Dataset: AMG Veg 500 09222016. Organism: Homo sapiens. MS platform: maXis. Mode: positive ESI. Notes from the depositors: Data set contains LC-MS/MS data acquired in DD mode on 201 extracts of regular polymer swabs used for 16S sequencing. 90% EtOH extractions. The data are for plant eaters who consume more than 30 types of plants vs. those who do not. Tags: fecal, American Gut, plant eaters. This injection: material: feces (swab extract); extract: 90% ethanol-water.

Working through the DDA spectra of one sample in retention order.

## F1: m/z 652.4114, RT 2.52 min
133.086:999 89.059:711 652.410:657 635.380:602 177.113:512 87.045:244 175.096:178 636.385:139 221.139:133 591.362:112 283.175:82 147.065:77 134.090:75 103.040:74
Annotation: Composition C28H62NO15+; not identified further. This ion alone may not settle the call. Confidence 0.96.
Assigned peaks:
89.059 C4H9O2+
103.040 C4H7O3+
133.086 C6H13O3+
147.065 C6H11O4+
175.096 C8H15O4+
177.113 C8H17O4+
283.175 C12H27O7+
652.410 precursor

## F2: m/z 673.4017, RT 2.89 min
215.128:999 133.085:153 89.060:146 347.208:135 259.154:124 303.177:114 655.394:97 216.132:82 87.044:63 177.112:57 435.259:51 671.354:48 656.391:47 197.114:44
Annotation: Likely formula C31H60O15 ([M+H]+, ion C31H61O15+). Confidence 0.95.
Structure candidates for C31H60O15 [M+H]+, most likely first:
0.22 O=C(O)CCCCCCCC(=O)OCCOCCOCCOCCOCCOCCOCCOCCOCCOCCOCCO (in silico)
0.78 not listed
Assigned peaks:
87.044 C4H7O2+
89.060 C4H9O2+
133.085 C6H13O3+
177.112 C8H17O4+
215.128 C11H19O4+
259.154 C13H23O5+
435.259 C21H39O9+

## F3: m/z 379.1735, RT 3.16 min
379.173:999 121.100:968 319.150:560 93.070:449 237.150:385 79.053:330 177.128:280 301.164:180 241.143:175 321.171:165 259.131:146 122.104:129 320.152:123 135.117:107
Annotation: Likely formula C18H28O7 ([M+Na]+, ion C18H28NaO7+). Class: Carboxylic acids and derivatives. Confidence 0.97.
Assigned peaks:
79.053 C6H7+
93.070 C7H9+
121.100 C9H13+
135.117 C10H15+
177.128 C12H17O+
241.143 C13H21O4+ (C5H7NaO3 lost)
259.131 C14H20NaO3+ (C4H8O4 lost)
301.164 C15H25O6+ (C3H3NaO lost)
319.150 C16H24NaO5+ (C2H4O2 lost)
321.171 C18H25O5+ (H3NaO2 lost)
379.173 precursor

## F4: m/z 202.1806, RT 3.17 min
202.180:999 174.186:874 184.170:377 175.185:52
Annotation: Likely formula C11H23NO2 ([M+H]+, ion C11H24NO2+). Confidence 0.97.
Structure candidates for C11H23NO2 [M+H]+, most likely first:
0.18 CCCCCCCCN(C=O)CCO (in silico)
0.82 not listed
Assigned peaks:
174.186 C10H24NO+ (CO lost)
184.170 C11H22NO+ (H2O lost)
202.180 precursor

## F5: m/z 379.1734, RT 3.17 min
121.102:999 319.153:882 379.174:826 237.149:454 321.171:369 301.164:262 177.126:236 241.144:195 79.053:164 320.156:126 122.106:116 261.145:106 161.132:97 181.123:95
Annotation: Likely formula C18H28O7 ([M+Na]+, ion C18H28NaO7+). Class: Carboxylic acids and derivatives. Confidence 0.97.
Assigned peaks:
79.053 C6H7+
121.102 C9H13+
161.132 C12H17+
177.126 C12H17O+
237.149 C14H21O3+ (C4H7NaO4 lost)
241.144 C13H21O4+ (C5H7NaO3 lost)
261.145 C14H22NaO3+ (C4H6O4 lost)
301.164 C15H25O6+ (C3H3NaO lost)
319.153 C16H24NaO5+ (C2H4O2 lost)
379.174 precursor

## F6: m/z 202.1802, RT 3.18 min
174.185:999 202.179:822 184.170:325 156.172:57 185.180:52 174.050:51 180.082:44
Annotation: Likely formula C11H23NO2 ([M+H]+, ion C11H24NO2+). Confidence 0.96.
Structure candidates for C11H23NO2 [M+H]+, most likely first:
0.18 CCCCCCCCN(C=O)CCO (in silico)
0.82 not listed
Assigned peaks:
174.185 C10H24NO+ (CO lost)
184.170 C11H22NO+ (H2O lost)
202.179 precursor

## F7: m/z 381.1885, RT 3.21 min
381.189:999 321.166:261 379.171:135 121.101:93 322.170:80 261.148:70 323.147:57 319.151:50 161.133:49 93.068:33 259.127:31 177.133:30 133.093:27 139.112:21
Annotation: Likely formula C18H30O7 ([M+Na]+, ion C18H30NaO7+). Confidence 0.95.
Structure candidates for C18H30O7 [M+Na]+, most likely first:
0.15 2-[6-(2,4-diacetyloxybutyl)-3-methyloxan-2-yl]ethyl acetate, CC(=O)OCCC(CC1CCC(C)C(CCOC(C)=O)O1)OC(C)=O
0.85 not listed
Assigned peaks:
121.101 C9H13+
139.112 C9H15O+
161.133 C12H17+
261.148 C16H21O3+ (C2H9NaO4 lost)
319.151 C16H24NaO5+ (C2H6O2 lost)
321.166 C16H26NaO5+ (C2H4O2 lost)
323.147 C15H24NaO6+ (C3H6O lost)
381.189 precursor

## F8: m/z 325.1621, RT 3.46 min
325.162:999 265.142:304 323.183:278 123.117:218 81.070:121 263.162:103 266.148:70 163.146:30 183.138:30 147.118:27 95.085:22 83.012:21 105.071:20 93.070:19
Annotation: Likely formula C15H26O6 ([M+Na]+, ion C15H26NaO6+). Confidence 0.96.
Structure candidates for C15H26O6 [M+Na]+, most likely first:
0.08 2,2-bis(acetyloxymethyl)heptyl acetate, CCCCCC(COC(C)=O)(COC(C)=O)COC(C)=O
0.08 (3,6-diacetyloxy-2,4-dimethylheptyl) acetate, CC(=O)OCC(C)C(OC(C)=O)C(C)CC(C)OC(C)=O
0.84 not listed
Assigned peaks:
81.070 C6H9+
93.070 C7H9+
95.085 C7H11+
105.071 C8H9+
123.117 C9H15+
183.138 C11H19O2+ (C4H7NaO4 lost)
263.162 C14H24NaO3+ (CH2O3 lost)
265.142 C13H22NaO4+ (C2H4O2 lost)
325.162 precursor

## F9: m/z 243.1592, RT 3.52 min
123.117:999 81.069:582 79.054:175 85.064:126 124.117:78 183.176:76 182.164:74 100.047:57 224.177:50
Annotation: Likely formula C13H22O4 ([M+H]+, ion C13H23O4+). Confidence 0.91.
Assigned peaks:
79.054 C6H7+ (C7H16O4 lost)
81.069 C6H9+ (C7H14O4 lost)
85.064 C5H9O+ (C8H14O3 lost)
123.117 C9H15+ (C4H8O4 lost)

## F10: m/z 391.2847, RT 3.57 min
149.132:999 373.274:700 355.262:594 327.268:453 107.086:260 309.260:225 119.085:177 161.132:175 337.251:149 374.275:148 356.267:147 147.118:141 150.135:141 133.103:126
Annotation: Likely formula C24H38O4 ([M+H]+, ion C24H39O4+). Confidence 0.96.
Structure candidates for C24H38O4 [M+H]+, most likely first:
0.21 12-Ketolithocholic acid, CC(CCC(=O)O)C1CCC2C3CCC4CC(O)CCC4(C)C3CC(=O)C12C
0.06 3beta-Hydroxy-11-oxo-5beta-cholan-24-oic Acid, CC(CCC(=O)O)C1CCC2C3CCC4CC(O)CCC4(C)C3C(=O)CC12C
0.06 3a,7k-chenodeoxy-cholic-acid, CC(CCC(=O)O)C1CCC2C3C(=O)CC4CC(O)CCC4(C)C3CCC12C
0.03 7beta-Hydroxy-12-oxo-5beta-cholan-24-oic Acid, CC(CCC(=O)O)C1CCC2C3C(O)CC4CCCCC4(C)C3CC(=O)C12C
0.64 not listed
Assigned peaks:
107.086 C8H11+
119.085 C9H11+
147.118 C11H15+
149.132 C11H17+
161.132 C12H17+
327.268 C23H35O+ (CH2O2 + H2O lost)
355.262 C24H35O2+ (2 H2O lost)
373.274 C24H37O3+ (H2O lost)

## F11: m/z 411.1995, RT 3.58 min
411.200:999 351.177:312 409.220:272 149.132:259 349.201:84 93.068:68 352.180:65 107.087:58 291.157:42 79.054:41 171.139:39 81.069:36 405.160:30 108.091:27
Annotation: Likely formula C19H32O8 ([M+Na]+, ion C19H32NaO8+). Class: Carboxylic acids and derivatives. Confidence 0.97.
Assigned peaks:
79.054 C6H7+
81.069 C6H9+
149.132 C11H17+
291.157 C15H24NaO4+ (C4H8O4 lost)
351.177 C17H28NaO6+ (C2H4O2 lost)
411.200 precursor

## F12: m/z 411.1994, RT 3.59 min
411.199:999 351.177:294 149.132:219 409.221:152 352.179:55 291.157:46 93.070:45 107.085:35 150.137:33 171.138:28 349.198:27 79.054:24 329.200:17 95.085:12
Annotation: Likely formula C19H32O8 ([M+Na]+, ion C19H32NaO8+). Class: Carboxylic acids and derivatives. Confidence 0.97.
Assigned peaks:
79.054 C6H7+
93.070 C7H9+
95.085 C7H11+
107.085 C8H11+
149.132 C11H17+
171.138 C10H19O2+
291.157 C15H24NaO4+ (C4H8O4 lost)
349.198 C18H30NaO5+ (CH2O3 lost)
351.177 C17H28NaO6+ (C2H4O2 lost)
411.199 precursor

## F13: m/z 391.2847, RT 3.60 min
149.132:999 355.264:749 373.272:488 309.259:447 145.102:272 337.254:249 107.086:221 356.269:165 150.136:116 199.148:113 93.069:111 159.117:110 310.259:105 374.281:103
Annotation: Likely formula C24H38O4 ([M+H]+, ion C24H39O4+). Class: Steroids and steroid derivatives. Confidence 0.96.
Structure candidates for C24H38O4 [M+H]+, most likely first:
0.21 12-Ketolithocholic acid, CC(CCC(=O)O)C1CCC2C3CCC4CC(O)CCC4(C)C3CC(=O)C12C
0.06 3beta-Hydroxy-11-oxo-5beta-cholan-24-oic Acid, CC(CCC(=O)O)C1CCC2C3CCC4CC(O)CCC4(C)C3C(=O)CC12C
0.06 3a,7k-chenodeoxy-cholic-acid, CC(CCC(=O)O)C1CCC2C3C(=O)CC4CC(O)CCC4(C)C3CCC12C
0.03 7beta-Hydroxy-12-oxo-5beta-cholan-24-oic Acid, CC(CCC(=O)O)C1CCC2C3C(O)CC4CCCCC4(C)C3CC(=O)C12C
0.64 not listed
Assigned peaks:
93.069 C7H9+
107.086 C8H11+
145.102 C11H13+
149.132 C11H17+
159.117 C12H15+
199.148 C15H19+ (C9H20O4 lost)
355.264 C24H35O2+ (2 H2O lost)
373.272 C24H37O3+ (H2O lost)
374.281 C24H38O3+•

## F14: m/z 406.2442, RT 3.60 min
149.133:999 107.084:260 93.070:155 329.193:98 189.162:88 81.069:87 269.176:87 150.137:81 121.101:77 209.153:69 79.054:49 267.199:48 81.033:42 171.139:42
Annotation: Likely formula C19H32O8 ([M+NH4]+, ion C19H36NO8+). This ion alone may not settle the call. Confidence 0.92.
Assigned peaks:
79.054 C6H7+
81.033 C5H5O+
81.069 C6H9+
93.070 C7H9+
121.101 C9H13+
149.133 C11H17+
171.139 C10H19O2+
209.153 C13H21O2+ (C6H15NO6 lost)

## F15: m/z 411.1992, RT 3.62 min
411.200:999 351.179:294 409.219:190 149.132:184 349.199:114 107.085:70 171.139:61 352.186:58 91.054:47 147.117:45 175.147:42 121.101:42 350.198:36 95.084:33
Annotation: Likely formula C19H32O8 ([M+Na]+, ion C19H32NaO8+). Class: Carboxylic acids and derivatives. Confidence 0.93.
Assigned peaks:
91.054 C7H7+
107.085 C8H11+
121.101 C9H13+
147.117 C11H15+
149.132 C11H17+
175.147 C13H19+
349.199 C18H30NaO5+ (CH2O3 lost)
411.200 precursor

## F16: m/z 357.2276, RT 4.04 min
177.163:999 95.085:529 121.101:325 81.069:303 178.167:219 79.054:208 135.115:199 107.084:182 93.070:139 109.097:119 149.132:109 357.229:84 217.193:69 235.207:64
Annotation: Likely formula C19H32O6 ([M+H]+, ion C19H33O6+). Confidence 0.95.
Assigned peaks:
79.054 C6H7+
81.069 C6H9+
93.070 C7H9+
95.085 C7H11+
121.101 C9H13+
149.132 C11H17+
177.163 C13H21+ (C6H12O6 lost)
235.207 C16H27O+ (C3H6O5 lost)

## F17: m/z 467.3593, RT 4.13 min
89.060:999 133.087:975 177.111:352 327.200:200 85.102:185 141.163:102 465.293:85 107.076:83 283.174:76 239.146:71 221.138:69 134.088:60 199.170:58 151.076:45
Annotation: Likely formula C24H50O8 ([M+H]+, ion C24H51O8+). Class: Organooxygen compounds. Confidence 0.95.
Structure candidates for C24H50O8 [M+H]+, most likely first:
0.47 CCCCCCCCCCOCCOCCOCCOCCOCCOCCOCCO
0.53 not listed
Assigned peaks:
85.102 C6H13+
89.060 C4H9O2+
133.087 C6H13O3+
151.076 C9H11O2+
177.111 C8H17O4+
199.170 C12H23O2+
221.138 C10H21O5+
283.174 C12H27O7+ (C12H24O lost)
327.200 C14H31O8+ (C10H20 lost)

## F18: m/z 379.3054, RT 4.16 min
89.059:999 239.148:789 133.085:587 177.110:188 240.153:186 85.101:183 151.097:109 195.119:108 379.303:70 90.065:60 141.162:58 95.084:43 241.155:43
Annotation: Likely formula C20H42O6 ([M+H]+, ion C20H43O6+). Class: Organooxygen compounds. Confidence 0.98.
Structure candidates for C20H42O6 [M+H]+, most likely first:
0.43 2-[2-[2-[2-(2-decoxyethoxy)ethoxy]ethoxy]ethoxy]ethanol, CCCCCCCCCCOCCOCCOCCOCCOCCO
0.17 CCCCCCCCC(C)OCCOCCOCCOCCOCCO
0.04 CCCCCCC(C)CCOCCOCCOCCOCCOCCO
0.36 not listed
Assigned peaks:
85.101 C6H13+
89.059 C4H9O2+
133.085 C6H13O3+
151.097 C6H15O4+
239.148 C10H23O6+ (C10H20 lost)
379.303 precursor

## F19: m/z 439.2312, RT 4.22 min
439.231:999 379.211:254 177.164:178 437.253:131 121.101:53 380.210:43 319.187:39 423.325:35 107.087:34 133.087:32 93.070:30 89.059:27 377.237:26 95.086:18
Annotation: Likely formula C21H36O8 ([M+Na]+, ion C21H36NaO8+). Class: Carboxylic acids and derivatives. Confidence 0.96.
Assigned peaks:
89.059 C4H9O2+
93.070 C7H9+
95.086 C7H11+
121.101 C9H13+
177.164 C13H21+
319.187 C17H28NaO4+ (C4H8O4 lost)
379.211 C21H31O6+ (H5NaO2 lost)
439.231 precursor

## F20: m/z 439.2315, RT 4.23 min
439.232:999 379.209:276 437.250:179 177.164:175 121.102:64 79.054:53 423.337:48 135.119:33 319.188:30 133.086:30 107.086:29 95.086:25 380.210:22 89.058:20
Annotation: Likely formula C21H36O8 ([M+Na]+, ion C21H36NaO8+). Class: Carboxylic acids and derivatives. Confidence 0.95.
Assigned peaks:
79.054 C6H7+
95.086 C7H11+
107.086 C8H11+
121.102 C9H13+
133.086 C6H13O3+
177.164 C13H21+
319.188 C17H28NaO4+ (C4H8O4 lost)
379.209 C19H32NaO6+ (C2H4O2 lost)
439.232 precursor

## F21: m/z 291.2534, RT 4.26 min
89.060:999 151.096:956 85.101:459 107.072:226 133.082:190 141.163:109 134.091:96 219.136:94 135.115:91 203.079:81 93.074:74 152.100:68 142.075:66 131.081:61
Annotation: Likely formula C16H34O4 ([M+H]+, ion C16H35O4+). Class: Organooxygen compounds. Confidence 0.96.
Structure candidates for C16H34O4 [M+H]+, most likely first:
0.30 2-[2-(2-decoxyethoxy)ethoxy]ethanol, CCCCCCCCCCOCCOCCOCCO
0.16 2-[2-[2-(8-methylnonoxy)ethoxy]ethoxy]ethanol, CC(C)CCCCCCCOCCOCCOCCO
0.06 2-[2-[2-(7-methylnonoxy)ethoxy]ethoxy]ethanol, CCC(C)CCCCCCOCCOCCOCCO
0.06 2-[2-[2-(3-methylnonoxy)ethoxy]ethoxy]ethanol, CCCCCCC(C)CCOCCOCCOCCO
0.42 not listed
Assigned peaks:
85.101 C6H13+
141.163 C10H21+ (C6H14O4 lost)
151.096 C6H15O4+ (C10H20 lost)

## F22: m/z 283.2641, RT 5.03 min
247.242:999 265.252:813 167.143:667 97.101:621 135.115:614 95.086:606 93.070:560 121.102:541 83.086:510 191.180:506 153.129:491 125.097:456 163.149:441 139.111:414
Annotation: Composition C18H35O2+; not identified further. Confidence 1.00.
Assigned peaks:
83.086 C6H11+
93.070 C7H9+ (C11H26O2 lost)
95.086 C7H11+ (C11H24O2 lost)
97.101 C7H13+ (C11H22O2 lost)
121.102 C9H13+ (C9H22O2 lost)
139.111 C9H15O+ (C9H20O lost)
167.143 C11H19O+ (C7H16O lost)
247.242 C18H31+ (2 H2O lost)
265.252 C18H33O+ (H2O lost)

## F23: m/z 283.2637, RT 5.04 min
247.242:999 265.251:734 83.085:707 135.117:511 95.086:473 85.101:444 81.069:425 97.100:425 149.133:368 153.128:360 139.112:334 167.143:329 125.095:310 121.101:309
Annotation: Composition C18H35O2+; not identified further. Confidence 1.00.
Assigned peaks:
81.069 C6H9+
83.085 C6H11+
85.101 C6H13+ (C12H22O2 lost)
95.086 C7H11+ (C11H24O2 lost)
97.100 C7H13+ (C11H22O2 lost)
121.101 C9H13+ (C9H22O2 lost)
125.095 C8H13O+ (C10H22O lost)
135.117 C10H15+ (C8H20O2 lost)
139.112 C9H15O+ (C9H20O lost)
149.133 C11H17+ (C7H18O2 lost)
153.128 C10H17O+ (C8H18O lost)
167.143 C11H19O+ (C7H16O lost)
247.242 C18H31+ (2 H2O lost)

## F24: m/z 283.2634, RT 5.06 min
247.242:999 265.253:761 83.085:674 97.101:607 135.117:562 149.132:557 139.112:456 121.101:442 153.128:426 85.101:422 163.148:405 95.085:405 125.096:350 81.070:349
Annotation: Composition C18H35O2+; not identified further. Confidence 1.00.
Assigned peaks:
81.070 C6H9+
83.085 C6H11+
85.101 C6H13+ (C12H22O2 lost)
95.085 C7H11+ (C11H24O2 lost)
97.101 C7H13+ (C11H22O2 lost)
121.101 C9H13+ (C9H22O2 lost)
125.096 C8H13O+ (C10H22O lost)
135.117 C10H15+ (C8H20O2 lost)
139.112 C9H15O+ (C9H20O lost)
149.132 C11H17+ (C7H18O2 lost)
153.128 C10H17O+ (C8H18O lost)
247.242 C18H31+ (2 H2O lost)
265.253 C18H33O+ (H2O lost)

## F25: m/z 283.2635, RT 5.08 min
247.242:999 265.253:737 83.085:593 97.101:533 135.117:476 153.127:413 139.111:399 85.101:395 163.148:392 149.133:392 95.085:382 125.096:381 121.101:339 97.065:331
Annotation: Composition C18H35O2+; not identified further. Confidence 1.00.
Assigned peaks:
83.085 C6H11+
85.101 C6H13+ (C12H22O2 lost)
95.085 C7H11+ (C11H24O2 lost)
97.065 C6H9O+ (C12H26O lost)
97.101 C7H13+ (C11H22O2 lost)
121.101 C9H13+ (C9H22O2 lost)
125.096 C8H13O+ (C10H22O lost)
135.117 C10H15+ (C8H20O2 lost)
139.111 C9H15O+ (C9H20O lost)
149.133 C11H17+ (C7H18O2 lost)
153.127 C10H17O+ (C8H18O lost)
247.242 C18H31+ (2 H2O lost)
265.253 C18H33O+ (H2O lost)

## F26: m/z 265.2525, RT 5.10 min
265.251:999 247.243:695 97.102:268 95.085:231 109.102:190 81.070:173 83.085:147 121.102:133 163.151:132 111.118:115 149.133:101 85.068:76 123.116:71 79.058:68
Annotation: Composition C18H33O+; not identified further. Class: Fatty Acyls. Confidence 1.00.
Assigned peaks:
81.070 C6H9+ (C12H24O lost)
83.085 C6H11+ (C12H22O lost)
95.085 C7H11+ (C11H22O lost)
97.102 C7H13+ (C11H20O lost)
109.102 C8H13+ (C10H20O lost)
121.102 C9H13+ (C9H20O lost)
123.116 C9H15+ (C9H18O lost)
247.243 C18H31+ (H2O lost)
265.251 precursor

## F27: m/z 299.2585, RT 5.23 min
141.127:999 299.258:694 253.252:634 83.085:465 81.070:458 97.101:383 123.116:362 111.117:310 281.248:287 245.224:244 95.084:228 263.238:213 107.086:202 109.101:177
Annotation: Composition C18H35O3+; not identified further. Confidence 1.00.
Assigned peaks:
81.070 C6H9+
83.085 C6H11+
97.101 C7H13+
107.086 C8H11+ (C10H24O3 lost)
109.101 C8H13+ (C10H22O3 lost)
111.117 C8H15+ (C10H20O3 lost)
123.116 C9H15+ (C9H20O3 lost)
141.127 C9H17O+ (C9H18O2 lost)
253.252 C17H33O+ (CH2O2 lost)
281.248 C18H33O2+ (H2O lost)
299.258 precursor

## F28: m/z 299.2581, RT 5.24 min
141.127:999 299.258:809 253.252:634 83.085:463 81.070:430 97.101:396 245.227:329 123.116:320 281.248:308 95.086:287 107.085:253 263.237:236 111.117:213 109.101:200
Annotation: Composition C18H35O3+; not identified further. Confidence 1.00.
Assigned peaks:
81.070 C6H9+
83.085 C6H11+
95.086 C7H11+
97.101 C7H13+
107.085 C8H11+ (C10H24O3 lost)
109.101 C8H13+ (C10H22O3 lost)
111.117 C8H15+ (C10H20O3 lost)
123.116 C9H15+ (C9H20O3 lost)
141.127 C9H17O+ (C9H18O2 lost)
245.227 C18H29+ (3 H2O lost)
253.252 C17H33O+ (CH2O2 lost)
263.237 C18H31O+ (2 H2O lost)
281.248 C18H33O2+ (H2O lost)
299.258 precursor

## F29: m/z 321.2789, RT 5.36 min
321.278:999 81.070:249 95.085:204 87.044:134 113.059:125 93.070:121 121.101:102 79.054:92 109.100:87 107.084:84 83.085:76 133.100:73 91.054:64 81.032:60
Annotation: Composition C21H37O2+; not identified further. Confidence 1.00.
Assigned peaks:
79.054 C6H7+
81.070 C6H9+
83.085 C6H11+
87.044 C4H7O2+
91.054 C7H7+
93.070 C7H9+
95.085 C7H11+
109.100 C8H13+
113.059 C6H9O2+
121.101 C9H13+
133.100 C10H13+ (C11H24O2 lost)
321.278 precursor

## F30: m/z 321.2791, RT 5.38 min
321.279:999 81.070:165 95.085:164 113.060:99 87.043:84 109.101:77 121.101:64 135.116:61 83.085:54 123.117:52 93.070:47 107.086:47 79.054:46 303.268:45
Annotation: Composition C21H37O2+; not identified further. Confidence 1.00.
Assigned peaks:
79.054 C6H7+
81.070 C6H9+
83.085 C6H11+
87.043 C4H7O2+
93.070 C7H9+
95.085 C7H11+
107.086 C8H11+
109.101 C8H13+
113.060 C6H9O2+
121.101 C9H13+
123.117 C9H15+ (C12H22O2 lost)
135.116 C10H15+ (C11H22O2 lost)
303.268 C21H35O+ (H2O lost)
321.279 precursor

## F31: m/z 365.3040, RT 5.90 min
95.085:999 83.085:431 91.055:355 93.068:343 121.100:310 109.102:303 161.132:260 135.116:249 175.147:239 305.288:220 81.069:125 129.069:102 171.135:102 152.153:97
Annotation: Composition C23H41O3+; not identified further. Confidence 0.97.
Assigned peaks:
83.085 C6H11+
91.055 C7H7+
95.085 C7H11+
109.102 C8H13+
129.069 C10H9+
161.132 C12H17+

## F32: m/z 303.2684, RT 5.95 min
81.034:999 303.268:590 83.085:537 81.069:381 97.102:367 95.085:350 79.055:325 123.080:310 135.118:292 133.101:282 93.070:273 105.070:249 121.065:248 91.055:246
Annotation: Composition C21H35O+; not identified further. Confidence 1.00.
Structure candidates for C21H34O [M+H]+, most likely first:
0.11 2-[(8Z,11Z)-heptadeca-8,11-dienyl]furan, CCCCCC=CCC=CCCCCCCCc1ccco1
0.89 not listed
Assigned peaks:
81.034 C5H5O+
81.069 C6H9+
83.085 C6H11+
91.055 C7H7+
93.070 C7H9+
95.085 C7H11+
97.102 C7H13+
105.070 C8H9+ (C13H26O lost)
121.065 C8H9O+ (C13H26 lost)
123.080 C8H11O+ (C13H24 lost)
133.101 C10H13+ (C11H22O lost)
135.118 C10H15+ (C11H20O lost)
303.268 precursor

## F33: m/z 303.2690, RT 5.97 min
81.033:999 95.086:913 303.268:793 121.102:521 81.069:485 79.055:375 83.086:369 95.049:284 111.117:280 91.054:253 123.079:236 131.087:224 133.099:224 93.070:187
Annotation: Composition C21H35O+; not identified further. Confidence 1.00.
Structure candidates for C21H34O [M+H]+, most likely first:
0.11 2-[(8Z,11Z)-heptadeca-8,11-dienyl]furan, CCCCCC=CCC=CCCCCCCCc1ccco1
0.89 not listed
Assigned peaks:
79.055 C6H7+
81.033 C5H5O+
81.069 C6H9+
83.086 C6H11+
91.054 C7H7+
93.070 C7H9+
95.049 C6H7O+
95.086 C7H11+
111.117 C8H15+ (C13H20O lost)
303.268 precursor
